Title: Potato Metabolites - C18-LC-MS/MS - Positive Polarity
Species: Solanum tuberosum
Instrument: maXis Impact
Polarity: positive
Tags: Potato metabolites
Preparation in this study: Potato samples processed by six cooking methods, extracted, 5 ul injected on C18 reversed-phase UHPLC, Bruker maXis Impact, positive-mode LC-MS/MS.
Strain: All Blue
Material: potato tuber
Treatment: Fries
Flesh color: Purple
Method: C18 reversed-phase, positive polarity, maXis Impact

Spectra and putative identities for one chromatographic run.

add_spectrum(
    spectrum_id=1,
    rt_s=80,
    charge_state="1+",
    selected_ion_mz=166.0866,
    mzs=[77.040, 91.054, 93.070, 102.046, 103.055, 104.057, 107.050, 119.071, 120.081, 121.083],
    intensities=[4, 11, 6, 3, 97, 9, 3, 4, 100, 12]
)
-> [M+H]+, C9H11NO2, NC(Cc1ccccc1)C(=O)O, Phenylalanine [level 2]. (Organic acids and derivatives > Carboxylic acids and derivatives).
Annotated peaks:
  91.054 = C7H7+ benzyl/tropylium
  93.070 = C7H9+ (*Cc1ccccc1)
  103.055 = C8H7+ loss of CH5NO2
  120.081 = C8H10N+ phenylalanine immonium

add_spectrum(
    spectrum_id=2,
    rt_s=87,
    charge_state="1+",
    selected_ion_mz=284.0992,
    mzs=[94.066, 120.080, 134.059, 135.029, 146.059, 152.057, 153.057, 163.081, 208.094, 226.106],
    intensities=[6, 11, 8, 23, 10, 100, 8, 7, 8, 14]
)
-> Likely formula C10H13N5O5 ([M+H]+, ion C10H14N5O5+).
Ranked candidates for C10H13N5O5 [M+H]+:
  Guanosine, Nc1nc2c(ncn2C2OC(CO)C(O)C2O)c(=O)[nH]1 (0.17)
  Crotonoside, Nc1nc(O)nc2c1ncn2C1OC(CO)C(O)C1O (0.08)
  Nc1nc2c(ncn2C2(O)COC(CO)C2O)c(=O)[nH]1 (0.04)
  none of these (0.71)
Annotated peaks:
  94.066 = C6H8N+
  120.080 = C8H10N+
  152.057 = C5H6N5O+

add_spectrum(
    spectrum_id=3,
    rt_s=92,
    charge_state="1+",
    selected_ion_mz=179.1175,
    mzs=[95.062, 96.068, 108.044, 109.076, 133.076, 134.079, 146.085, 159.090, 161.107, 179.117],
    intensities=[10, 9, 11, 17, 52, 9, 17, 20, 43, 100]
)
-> Composition C10H15N2O+; not identified further.
Annotated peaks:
  95.062 = C5H7N2+ loss of C5H8O
  108.044 = C6H6NO+ loss of C4H9N
  109.076 = C6H9N2+ loss of C4H6O
  133.076 = C8H9N2+ loss of C2H6O
  161.107 = C10H13N2+ loss of H2O
  179.117 = precursor

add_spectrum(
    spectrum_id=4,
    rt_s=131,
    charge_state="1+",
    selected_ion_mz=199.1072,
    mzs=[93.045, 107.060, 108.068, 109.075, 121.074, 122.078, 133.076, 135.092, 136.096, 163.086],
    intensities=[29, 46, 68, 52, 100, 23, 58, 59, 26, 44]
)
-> Likely formula C9H14N2O3 ([M+H]+, ion C9H15N2O3+). Likely class: Diazines.
Ranked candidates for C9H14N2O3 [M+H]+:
  2-Methyl-3-(2',3',4'-trihydroxybutyl)pyrazine, Cc1nccnc1CC(O)C(O)CO (0.36)
  4-(6-methylpyrazin-2-yl)butane-1,2,3-triol, Cc1cncc(CC(O)C(O)CO)n1 (0.17)
  none of these (0.47)
Annotated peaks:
  93.045 = C5H5N2+
  107.060 = C6H7N2+ loss of C3H8O3
  109.075 = C6H9N2+ loss of C3H6O3
  133.076 = C8H9N2+ loss of CH6O3
  135.092 = C8H11N2+ loss of CH2O2 + H2O
  163.086 = C9H11N2O+ loss of 2 H2O

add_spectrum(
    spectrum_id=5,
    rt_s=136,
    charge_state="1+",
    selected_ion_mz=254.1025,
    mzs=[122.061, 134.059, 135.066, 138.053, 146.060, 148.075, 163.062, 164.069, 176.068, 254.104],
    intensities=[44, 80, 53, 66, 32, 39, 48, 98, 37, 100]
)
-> Likely formula C12H15NO5 ([M+H]+, ion C12H16NO5+).
Ranked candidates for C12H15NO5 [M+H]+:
  O=Cc1ccc2n1CC1(CC(O)C(CO)O1)OC2 (0.28)
  O=Cc1ccc2n1CC1(CC(O)C(O)CO1)OC2 (0.06)
  O=Cc1ccc2n1CC1(CC2)OC(O)C(CO)O1 (0.03)
  none of these (0.63)
Annotated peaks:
  122.061 = C7H8NO+
  134.059 = C8H8NO+
  146.060 = C9H8NO+
  148.075 = C9H10NO+
  254.104 = precursor

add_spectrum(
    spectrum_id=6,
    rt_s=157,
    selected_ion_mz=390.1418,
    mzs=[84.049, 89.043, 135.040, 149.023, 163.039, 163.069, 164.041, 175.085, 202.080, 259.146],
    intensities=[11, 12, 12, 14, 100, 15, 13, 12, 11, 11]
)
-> Unknown.

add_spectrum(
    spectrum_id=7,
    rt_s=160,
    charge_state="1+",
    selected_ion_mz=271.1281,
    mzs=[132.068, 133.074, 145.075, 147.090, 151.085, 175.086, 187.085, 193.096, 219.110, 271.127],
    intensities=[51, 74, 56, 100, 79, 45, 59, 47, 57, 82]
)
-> Likely formula C12H18N2O5 ([M+H]+, ion C12H19N2O5+).
Ranked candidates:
  OCC(O)C=Cc1cnc(CC(O)C(O)CO)cn1 as [M+H]+ (0.43)
  4-[6-(2,3,4-trihydroxybutyl)pyrazin-2-yl]butane-1,2,3-triol, OCC(O)C(O)Cc1cncc(CC(O)C(O)CO)n1 as [M+H-H2O]+ (0.06)
  none of these (0.51)
Annotated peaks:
  145.075 = C9H9N2+
  175.086 = C10H11N2O+ loss of C2H8O4
  187.085 = C11H11N2O+ loss of CH8O4
  193.096 = C10H13N2O2+ loss of C2H6O3
  271.127 = precursor

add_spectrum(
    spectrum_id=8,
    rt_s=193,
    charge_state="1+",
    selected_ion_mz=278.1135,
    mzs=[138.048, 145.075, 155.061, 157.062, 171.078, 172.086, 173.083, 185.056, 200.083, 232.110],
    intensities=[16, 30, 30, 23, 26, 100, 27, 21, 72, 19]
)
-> Best ion formula, uncertain: C13H16N3O4+.
Annotated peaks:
  145.075 = C9H9N2+
  155.061 = C10H7N2+
  171.078 = C7H11N2O3+
  172.086 = C10H10N3+
  185.056 = C7H9N2O4+ loss of C6H7N

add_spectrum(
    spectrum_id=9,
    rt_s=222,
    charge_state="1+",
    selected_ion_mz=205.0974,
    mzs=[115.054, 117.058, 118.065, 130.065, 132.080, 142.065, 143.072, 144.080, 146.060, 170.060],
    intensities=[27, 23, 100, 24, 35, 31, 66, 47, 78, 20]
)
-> [M+H]+ of Tryptophan (C11H12N2O2); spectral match. NC(Cc1c[nH]c2ccccc12)C(=O)O. Belongs to Indoles and derivatives.
Annotated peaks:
  115.054 = C9H7+ loss of C2H6N2O2
  118.065 = C8H8N+ (*c1c[nH]c2ccccc12)
  130.065 = C9H8N+ indolylmethyl (quinolinium)
  132.080 = C9H10N+ (*Cc1c[nH]c2ccccc12)
  142.065 = C10H8N+ loss of CH5NO2
  144.080 = C10H10N+ loss of CH3NO2
  146.060 = C9H8NO+ loss of C2H5NO
  170.060 = C11H8NO+ loss of H2O + NH3

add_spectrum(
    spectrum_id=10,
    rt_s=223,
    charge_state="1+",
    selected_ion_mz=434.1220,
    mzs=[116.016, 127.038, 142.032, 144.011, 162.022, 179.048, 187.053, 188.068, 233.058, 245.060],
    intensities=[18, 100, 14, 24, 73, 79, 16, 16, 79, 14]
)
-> Likely formula C16H23N3O9S ([M+H]+, ion C16H24N3O9S+). Likely class: Carboxylic acids and derivatives.
Annotated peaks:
  116.016 = C4H6NOS+
  127.038 = C6H7O3+
  142.032 = C6H8NOS+
  144.011 = C5H6NO2S+
  162.022 = C5H8NO3S+

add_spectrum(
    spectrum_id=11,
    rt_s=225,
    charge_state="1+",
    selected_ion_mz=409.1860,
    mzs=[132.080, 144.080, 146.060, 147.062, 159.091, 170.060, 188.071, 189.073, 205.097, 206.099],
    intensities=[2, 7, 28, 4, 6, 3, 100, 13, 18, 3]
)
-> Composition C22H25N4O4+; not identified further. Likely class: Indoles and derivatives.
Ranked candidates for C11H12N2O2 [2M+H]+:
  Tryptophan, NC(Cc1c[nH]c2ccccc12)C(=O)O (0.30)
  none of these (0.70)
Annotated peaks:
  144.080 = C10H10N+
  146.060 = C9H8NO+
  159.091 = C10H11N2+
  188.071 = C11H10NO2+
  205.097 = C11H13N2O2+

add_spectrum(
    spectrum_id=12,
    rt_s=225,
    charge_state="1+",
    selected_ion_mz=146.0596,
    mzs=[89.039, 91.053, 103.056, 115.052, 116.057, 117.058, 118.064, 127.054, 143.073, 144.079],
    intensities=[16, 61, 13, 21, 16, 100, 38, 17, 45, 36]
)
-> Composition C9H8NO+; not identified further. Likely class: Indoles and derivatives. Possibly formed in the source.
Annotated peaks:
  89.039 = C7H5+ loss of C2H3NO
  91.053 = C7H7+ loss of C2HNO

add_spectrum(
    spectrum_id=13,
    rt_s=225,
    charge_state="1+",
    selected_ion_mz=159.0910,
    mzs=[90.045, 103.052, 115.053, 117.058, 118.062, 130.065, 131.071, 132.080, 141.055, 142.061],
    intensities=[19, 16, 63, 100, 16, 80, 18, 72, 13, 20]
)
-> Likely formula C10H10N2 ([M+H]+, ion C10H11N2+). Likely class: Indoles and derivatives.
Ranked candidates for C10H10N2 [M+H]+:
  1,2,3,4-tetrahydropyrrolo[2,3-b]indole, c1ccc2c3c([nH]c2c1)NCC3 (0.39)
  3-(aziridin-2-yl)-1H-indole, c1ccc2c(C3CN3)c[nH]c2c1 (0.10)
  2-(1H-indol-3-yl)ethanimine, N=CCc1c[nH]c2ccccc12 (0.06)
  none of these (0.45)
Annotated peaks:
  115.053 = C9H7+ loss of CH4N2
  130.065 = C9H8N+ loss of CH3N
  132.080 = C9H10N+ loss of HCN

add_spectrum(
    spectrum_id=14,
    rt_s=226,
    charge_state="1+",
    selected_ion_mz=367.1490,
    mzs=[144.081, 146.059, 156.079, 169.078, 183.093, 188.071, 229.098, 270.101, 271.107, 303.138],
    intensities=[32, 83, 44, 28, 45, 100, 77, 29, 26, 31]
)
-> Likely formula C17H22N2O7 ([M+H]+, ion C17H23N2O7+).
Ranked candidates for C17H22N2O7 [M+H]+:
  1-beta-D-Glucopyranosyl-L-tryptophan, NC(Cc1cn(C2OC(CO)C(O)C(O)C2O)c2ccccc12)C(=O)O (0.18)
  O=CC(NC(Cc1c[nH]c2ccccc12)C(=O)O)C(O)C(O)C(O)CO (in silico) (0.04)
  none of these (0.78)
Annotated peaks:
  144.081 = C10H10N+
  146.059 = C9H8NO+
  156.079 = C11H10N+
  188.071 = C11H10NO2+
  229.098 = C13H13N2O2+
  271.107 = C15H15N2O3+ loss of C2H8O4

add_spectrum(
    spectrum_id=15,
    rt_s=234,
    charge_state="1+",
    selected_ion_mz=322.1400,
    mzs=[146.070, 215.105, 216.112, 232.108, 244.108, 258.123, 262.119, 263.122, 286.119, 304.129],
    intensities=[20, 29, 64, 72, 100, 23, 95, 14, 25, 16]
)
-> Likely formula C15H19N3O5 ([M+H]+, ion C15H20N3O5+).
Annotated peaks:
  216.112 = C12H14N3O+
  232.108 = C12H14N3O2+ loss of C3H6O3
  244.108 = C13H14N3O2+ loss of C2H6O3
  258.123 = C14H16N3O2+ loss of CH2O2 + H2O
  262.119 = C13H16N3O3+ loss of C2H4O2
  286.119 = C15H16N3O3+ loss of 2 H2O
  304.129 = C15H18N3O4+ loss of H2O

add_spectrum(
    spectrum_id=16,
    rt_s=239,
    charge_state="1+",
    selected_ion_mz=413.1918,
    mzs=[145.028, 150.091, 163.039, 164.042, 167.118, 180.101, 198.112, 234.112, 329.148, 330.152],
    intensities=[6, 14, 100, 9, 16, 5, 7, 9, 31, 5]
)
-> Likely formula C19H28N2O8 ([M+H]+, ion C19H29N2O8+).
Ranked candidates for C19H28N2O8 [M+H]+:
  O=C(C=Cc1ccc(O)c(O)c1)NCCCCNCC(=O)C(O)C(O)C(O)CO (in silico) (0.17)
  none of these (0.83)
Annotated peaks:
  145.028 = C9H5O2+
  150.091 = C9H12NO+
  163.039 = C9H7O3+
  167.118 = C9H15N2O+
  180.101 = C10H14NO2+
  198.112 = C10H16NO3+
  234.112 = C13H16NO3+
  329.148 = C18H21N2O4+ loss of CH8O4

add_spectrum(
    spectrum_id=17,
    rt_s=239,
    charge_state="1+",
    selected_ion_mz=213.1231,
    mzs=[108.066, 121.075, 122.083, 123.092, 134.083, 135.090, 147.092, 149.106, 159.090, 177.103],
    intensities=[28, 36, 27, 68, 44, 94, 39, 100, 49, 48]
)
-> Likely formula C10H16N2O3 ([M+H]+, ion C10H17N2O3+). Likely class: Diazines.
Ranked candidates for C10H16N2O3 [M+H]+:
  4-(5,6-dimethylpyrazin-2-yl)butane-1,2,3-triol, Cc1ncc(CC(O)C(O)CO)nc1C (0.13)
  Cc1cnc(C)c(CC(O)C(O)CO)n1 (in silico) (0.06)
  Cc1cnc(CC(O)C(O)CO)c(C)n1 (in silico) (0.03)
  none of these (0.78)
Annotated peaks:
  108.066 = C3H10NO3+
  121.075 = C7H9N2+ loss of C3H8O3
  123.092 = C7H11N2+ loss of C3H6O3
  135.090 = C8H11N2+ loss of C2H6O3
  147.092 = C9H11N2+ loss of CH6O3
  149.106 = C9H13N2+ loss of CH2O2 + H2O
  177.103 = C10H13N2O+ loss of 2 H2O

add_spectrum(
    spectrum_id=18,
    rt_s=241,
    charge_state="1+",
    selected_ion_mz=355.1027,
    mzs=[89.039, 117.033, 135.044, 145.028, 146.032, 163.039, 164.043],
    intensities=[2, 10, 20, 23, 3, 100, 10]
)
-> Level 2: Chlorogenic Acid | C16H18O9 | [M+H]+ | O=C(C=Cc1ccc(O)c(O)c1)OC1CC(O)(C(=O)O)CC(O)C1O Could also be Cryptochlorogenic acid (O=C(C=Cc1ccc(O)c(O)c1)OC1C(O)CC(O)(C(=O)O)CC1O). (Organic oxygen compounds > Organooxygen compounds).
Annotated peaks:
  89.039 = C7H5+
  117.033 = C8H5O+
  135.044 = C8H7O2+
  145.028 = C9H5O2+
  163.039 = C9H7O3+

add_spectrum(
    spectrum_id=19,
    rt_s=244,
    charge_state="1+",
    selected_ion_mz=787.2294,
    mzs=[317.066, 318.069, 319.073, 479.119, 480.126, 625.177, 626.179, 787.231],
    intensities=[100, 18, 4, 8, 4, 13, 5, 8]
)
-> Composition C34H43O21+; not identified further. Likely class: Flavonoids.
Ranked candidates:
  COc1cc(-c2oc3cc(OC4OC(COC5OC(C)C(O)C(O)C5O)C(O)C(O)C4O)cc(O)c3c(=O)c2OC2OC(CO)C(O)C(O)C2O)ccc1O as [M+H]+ (0.12)
  COc1cc(-c2oc3cc(OC4OC(CO)C(O)C(O)C4O)cc(O)c3c(=O)c2OC2OC(COC3OC(C)C(O)C(O)C3O)C(O)C(O)C2O)ccc1O as [M+H]+ (0.08)
  COc1ccc(-c2oc3cc(OC4OC(CO)C(O)C(O)C4O)cc(O)c3c(=O)c2OC2OC(COC3OC(C)C(O)C(O)C3O)C(O)C(O)C2O)cc1O as [M+H]+ (0.07)
  COc1cc(-c2[o+]c3cc(O)cc(OC4OC(CO)C(O)C(O)C4O)c3cc2OC2OC(COC3OC(C)C(O)C(O)C3O)C(O)C(O)C2O)cc(O)c1O as [M]+ (0.07)
  none of these (0.66)
Annotated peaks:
  317.066 = C16H13O7+
  479.119 = C22H23O12+
  625.177 = C28H33O16+
  787.231 = precursor

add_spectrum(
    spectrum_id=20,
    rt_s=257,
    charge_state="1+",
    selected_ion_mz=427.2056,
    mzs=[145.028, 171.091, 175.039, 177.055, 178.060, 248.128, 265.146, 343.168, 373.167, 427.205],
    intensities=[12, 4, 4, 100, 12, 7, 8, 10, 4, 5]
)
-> Likely formula C20H30N2O8 ([M+H]+, ion C20H31N2O8+). Likely class: Cinnamic acids and derivatives.
Ranked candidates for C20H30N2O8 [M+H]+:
  COc1cc(C=CC(=O)NCCCCNCC(=O)C(O)C(O)C(O)CO)ccc1O (in silico) (0.22)
  none of these (0.78)
Annotated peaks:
  145.028 = C9H5O2+
  171.091 = C11H11N2+
  175.039 = C10H7O3+
  177.055 = C10H9O3+
  248.128 = C14H18NO3+
  343.168 = C19H23N2O4+ loss of CH8O4
  427.205 = precursor

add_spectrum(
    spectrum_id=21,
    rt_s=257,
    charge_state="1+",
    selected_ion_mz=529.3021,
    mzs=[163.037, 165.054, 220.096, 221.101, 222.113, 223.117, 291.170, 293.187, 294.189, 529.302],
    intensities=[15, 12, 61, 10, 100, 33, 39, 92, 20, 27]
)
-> Likely formula C28H40N4O6 ([M+H]+, ion C28H41N4O6+). Likely class: Phenols.
Annotated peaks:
  165.054 = C9H9O3+
  220.096 = C12H14NO3+
  222.113 = C12H16NO3+
  291.170 = C16H23N2O3+
  293.187 = C16H25N2O3+
  529.302 = precursor

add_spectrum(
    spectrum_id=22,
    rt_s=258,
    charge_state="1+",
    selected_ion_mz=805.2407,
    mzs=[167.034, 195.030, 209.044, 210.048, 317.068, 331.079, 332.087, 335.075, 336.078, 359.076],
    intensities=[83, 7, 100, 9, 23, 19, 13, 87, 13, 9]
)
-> Likely formula C34H44O22 ([M+H]+, ion C34H45O22+). Likely class: Flavonoids.
Annotated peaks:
  167.034 = C8H7O4+
  195.030 = C9H7O5+
  209.044 = C10H9O5+
  317.068 = C16H13O7+
  331.079 = C17H15O7+
  335.075 = C16H15O8+
  359.076 = C18H15O8+

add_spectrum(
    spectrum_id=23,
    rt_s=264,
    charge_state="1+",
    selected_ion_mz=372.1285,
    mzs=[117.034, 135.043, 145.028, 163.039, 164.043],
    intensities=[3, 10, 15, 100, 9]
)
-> Likely formula C16H18O9 ([M+NH4]+, ion C16H22NO9+). Likely class: Cinnamic acids and derivatives.
Annotated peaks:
  135.043 = C8H7O2+
  145.028 = C9H5O2+
  163.039 = C9H7O3+

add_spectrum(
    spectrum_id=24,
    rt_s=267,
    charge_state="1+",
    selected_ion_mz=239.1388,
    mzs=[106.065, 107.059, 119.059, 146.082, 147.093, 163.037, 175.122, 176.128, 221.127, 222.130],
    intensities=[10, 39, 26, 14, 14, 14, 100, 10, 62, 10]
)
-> Likely formula C12H18N2O3 ([M+H]+, ion C12H19N2O3+).
Annotated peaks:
  106.065 = C7H8N+
  107.059 = C6H7N2+
  146.082 = C6H12NO3+ loss of C6H7N
  175.122 = C11H15N2+ loss of CH2O2 + H2O
  221.127 = C12H17N2O2+ loss of H2O

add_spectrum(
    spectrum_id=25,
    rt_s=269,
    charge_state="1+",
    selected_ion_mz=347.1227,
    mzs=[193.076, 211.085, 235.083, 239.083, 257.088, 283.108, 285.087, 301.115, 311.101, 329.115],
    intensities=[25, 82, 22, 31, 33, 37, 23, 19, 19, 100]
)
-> Likely formula C17H18N2O6 ([M+H]+, ion C17H19N2O6+).
Annotated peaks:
  193.076 = C13H9N2+
  211.085 = C13H11N2O+
  239.083 = C14H11N2O2+
  283.108 = C16H15N2O3+ loss of CH2O2 + H2O
  285.087 = C15H13N2O4+ loss of C2H6O2
  311.101 = C17H15N2O4+ loss of 2 H2O
  329.115 = C17H17N2O5+ loss of H2O

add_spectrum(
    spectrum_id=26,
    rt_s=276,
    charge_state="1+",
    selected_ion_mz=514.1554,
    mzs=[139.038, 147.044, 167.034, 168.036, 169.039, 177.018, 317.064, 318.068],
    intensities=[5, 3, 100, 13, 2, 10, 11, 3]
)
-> Likely formula C22H24O13 ([M+NH4]+, ion C22H28NO13+).
Annotated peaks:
  139.038 = C7H7O3+
  167.034 = C8H7O4+
  177.018 = C9H5O4+
  317.064 = C16H13O7+

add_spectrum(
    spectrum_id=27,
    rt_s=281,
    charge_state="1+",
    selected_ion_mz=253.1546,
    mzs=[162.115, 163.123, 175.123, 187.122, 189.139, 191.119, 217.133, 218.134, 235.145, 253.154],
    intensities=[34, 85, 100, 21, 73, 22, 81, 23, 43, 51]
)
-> Likely formula C13H20N2O3 ([M+H]+, ion C13H21N2O3+).
Annotated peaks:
  163.123 = C10H15N2+ loss of C3H6O3
  175.123 = C11H15N2+ loss of C2H6O3
  187.122 = C12H15N2+ loss of CH6O3
  189.139 = C12H17N2+ loss of CH2O2 + H2O
  217.133 = C13H17N2O+ loss of 2 H2O
  235.145 = C13H19N2O2+ loss of H2O
  253.154 = precursor

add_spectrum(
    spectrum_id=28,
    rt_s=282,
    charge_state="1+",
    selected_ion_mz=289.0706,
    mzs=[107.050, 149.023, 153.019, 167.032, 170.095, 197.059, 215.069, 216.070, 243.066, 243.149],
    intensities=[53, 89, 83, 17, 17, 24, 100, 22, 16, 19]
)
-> Likely formula C15H12O6 ([M+H]+, ion C15H13O6+).
Ranked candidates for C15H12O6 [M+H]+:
  Dihydrokaempferol, O=C1c2c(O)cc(O)cc2OC(c2ccc(O)cc2)C1O (0.22)
  2-hydroxy-2,3-dihydrogenistein, O=C1c2c(O)cc(O)cc2OC(O)C1c1ccc(O)cc1 (0.04)
  none of these (0.74)
Annotated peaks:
  107.050 = C7H7O+
  149.023 = C8H5O3+
  153.019 = C7H5O4+
  167.032 = C8H7O4+
  197.059 = C13H9O2+ loss of C2H4O4
  215.069 = C13H11O3+ loss of C2H2O3
  243.066 = C14H11O4+ loss of CH2O2

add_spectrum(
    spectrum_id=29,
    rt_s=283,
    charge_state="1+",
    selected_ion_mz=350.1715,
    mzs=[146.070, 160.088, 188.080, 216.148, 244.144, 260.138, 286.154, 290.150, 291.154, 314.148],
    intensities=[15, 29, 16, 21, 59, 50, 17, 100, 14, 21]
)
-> Likely formula C17H23N3O5 ([M+H]+, ion C17H24N3O5+).
Annotated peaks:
  146.070 = C8H8N3+
  160.088 = C9H10N3+
  188.080 = C10H10N3O+
  216.148 = C13H18N3+
  244.144 = C14H18N3O+
  260.138 = C14H18N3O2+ loss of C3H6O3
  286.154 = C16H20N3O2+ loss of CH2O2 + H2O
  290.150 = C15H20N3O3+ loss of C2H4O2
  314.148 = C17H20N3O3+ loss of 2 H2O

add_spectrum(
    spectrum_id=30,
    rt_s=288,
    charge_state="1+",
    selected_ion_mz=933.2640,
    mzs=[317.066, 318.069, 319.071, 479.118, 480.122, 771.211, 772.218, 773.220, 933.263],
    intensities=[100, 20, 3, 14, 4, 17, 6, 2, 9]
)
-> Level 2: Petunidin-3-coumaroyl rutinoside-5-glucoside | C43H49O23 | [M]+ | COc1cc(-c2[o+]c3cc(O)cc(OC4OC(CO)C(O)C(O)C4O)c3cc2OC2OC(COC3OC(C)C(OC(=O)C=Cc4ccc(O)cc4)C(O)C3O)C(O)C(O)C2O)cc(O)c1O Regioisomers cannot be ruled out by MS2. Compound class: Phenylpropanoids and polyketides / Flavonoids.
Annotated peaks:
  317.066 = C16H13O7+
  479.118 = C22H23O12+
  771.211 = C37H39O18+
  933.263 = precursor

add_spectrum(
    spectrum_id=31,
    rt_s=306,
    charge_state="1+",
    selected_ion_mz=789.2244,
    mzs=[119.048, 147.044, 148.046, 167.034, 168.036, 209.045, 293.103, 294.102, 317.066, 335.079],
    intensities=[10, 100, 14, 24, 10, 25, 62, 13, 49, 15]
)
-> Likely formula C37H40O19 ([M+H]+, ion C37H41O19+). Likely class: Flavonoids.
Annotated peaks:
  119.048 = C8H7O+
  147.044 = C9H7O2+
  167.034 = C8H7O4+
  209.045 = C10H9O5+
  293.103 = C15H17O6+
  317.066 = C16H13O7+

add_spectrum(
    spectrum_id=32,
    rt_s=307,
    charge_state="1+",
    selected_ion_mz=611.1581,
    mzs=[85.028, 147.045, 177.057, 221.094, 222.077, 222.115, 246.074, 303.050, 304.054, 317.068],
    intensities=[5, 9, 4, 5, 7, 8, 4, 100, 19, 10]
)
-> Composition C27H31O16+; not identified further. Likely class: Flavonoids.
Annotated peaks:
  85.028 = C4H5O2+
  221.094 = C16H13O+
  303.050 = C15H11O7+

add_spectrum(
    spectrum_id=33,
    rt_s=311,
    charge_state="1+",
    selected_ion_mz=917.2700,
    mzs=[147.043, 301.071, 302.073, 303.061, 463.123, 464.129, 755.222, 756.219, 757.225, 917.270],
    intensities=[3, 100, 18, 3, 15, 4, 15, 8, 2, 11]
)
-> Level 2: C43H49O22 | [M]+ | COc1cc(-c2[o+]c3cccc(OC4OC(CO)C(O)C(O)C4O)c3cc2OC2OC(COC3OC(C)C(OC(=O)C=Cc4ccc(O)cc4)C(O)C3O)C(O)C(O)C2O)cc(O)c1O No standard was run, so an isomer is possible.
Annotated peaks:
  147.043 = C9H7O2+
  301.071 = C16H13O6+
  463.123 = C22H23O11+
  917.270 = precursor

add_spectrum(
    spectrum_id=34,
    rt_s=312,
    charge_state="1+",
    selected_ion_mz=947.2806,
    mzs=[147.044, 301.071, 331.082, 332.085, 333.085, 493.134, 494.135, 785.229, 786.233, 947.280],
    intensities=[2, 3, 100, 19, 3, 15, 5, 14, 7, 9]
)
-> Composition C44H51O23+; not identified further. Likely class: Flavonoids.
Annotated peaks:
  331.082 = C17H15O7+
  493.134 = C23H25O12+
  785.229 = C38H41O18+
  947.280 = precursor

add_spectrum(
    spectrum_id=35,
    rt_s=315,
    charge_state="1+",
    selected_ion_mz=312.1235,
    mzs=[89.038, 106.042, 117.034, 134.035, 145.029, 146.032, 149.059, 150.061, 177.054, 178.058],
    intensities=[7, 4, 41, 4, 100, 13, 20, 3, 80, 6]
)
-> Composition C18H18NO4+; not identified further.
Annotated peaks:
  89.038 = C7H5+
  117.034 = C8H5O+
  145.029 = C9H5O2+
  149.059 = C9H9O2+
  177.054 = C10H9O3+

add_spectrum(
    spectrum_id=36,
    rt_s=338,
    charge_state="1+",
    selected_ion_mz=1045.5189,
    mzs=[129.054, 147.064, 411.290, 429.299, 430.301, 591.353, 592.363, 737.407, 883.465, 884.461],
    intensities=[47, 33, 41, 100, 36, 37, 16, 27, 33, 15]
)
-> Composition C51H81O22+; not identified further. Likely class: Steroids and steroid derivatives.
Annotated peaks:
  129.054 = C6H9O3+
  147.064 = C6H11O4+
  411.290 = C27H39O3+
  429.299 = C27H41O4+
  737.407 = C39H61O13+
  883.465 = C45H71O17+

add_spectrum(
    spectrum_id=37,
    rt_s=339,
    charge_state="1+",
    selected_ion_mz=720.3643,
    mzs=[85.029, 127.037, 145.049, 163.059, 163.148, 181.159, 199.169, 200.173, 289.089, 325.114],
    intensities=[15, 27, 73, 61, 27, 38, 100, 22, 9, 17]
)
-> Likely formula C30H54O18 ([M+NH4]+, ion C30H58NO18+).
Annotated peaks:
  85.029 = C4H5O2+
  145.049 = C6H9O4+
  163.059 = C6H11O5+
  163.148 = C12H19+
  181.159 = C12H21O+
  199.169 = C12H23O2+
  325.114 = C12H21O10+

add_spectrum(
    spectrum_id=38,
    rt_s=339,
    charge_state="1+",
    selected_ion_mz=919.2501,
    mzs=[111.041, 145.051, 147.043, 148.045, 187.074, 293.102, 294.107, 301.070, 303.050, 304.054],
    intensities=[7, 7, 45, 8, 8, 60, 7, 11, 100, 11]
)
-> Composition C42H47O23+; not identified further. Likely class: Flavonoids.
Annotated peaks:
  145.051 = C6H9O4+
  147.043 = C9H7O2+
  187.074 = C12H11O2+
  293.102 = C15H17O6+
  301.070 = C16H13O6+
  303.050 = C15H11O7+
